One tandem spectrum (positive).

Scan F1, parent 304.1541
69.071   30 <C5H9+>
95.050   69 <C6H7O+>
95.086   52 <C7H11+>
96.053   36
107.086   32 <C8H11+>
109.029   29 <C6H5O2+>
109.102   42 <C8H13+>
121.102   29 <C9H13+>
136.076   100 <C8H10NO+>
147.117   29 <C11H15+>
161.061   37 <C10H9O2+>
167.974   44
174.092   31 <C11H12NO+>
190.991   62
216.103   48 <C13H14NO2+ (C4H8O2 lost)>
222.047   38
230.118   66 <C14H16NO2+ (C3H6O2 lost)>
244.133   45
245.769   30
258.150   78 <C16H20NO2+ (CH2O2 lost)>
286.112   32
286.145   81 <C17H20NO3+ (H2O lost)>
What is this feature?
Ion formula C17H22NO4+; adduct and structure open. Estimated probability 1.00. RT = 711 s.
Ranked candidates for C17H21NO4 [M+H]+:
  Hydromorphinol, CN1CCC23c4c5ccc(O)c4OC2C(O)CCC3(O)C1C5: 12%
  none of these: 88%

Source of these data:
Source given for the study: cereal vinegar sediment (food)
Mass spectrometer: Q Exactive HF-X
Material: cereal vinegar sediment
Extract: 80% methanol
Method: positive mode, HSS T3, Q Exactive HF-X
Project: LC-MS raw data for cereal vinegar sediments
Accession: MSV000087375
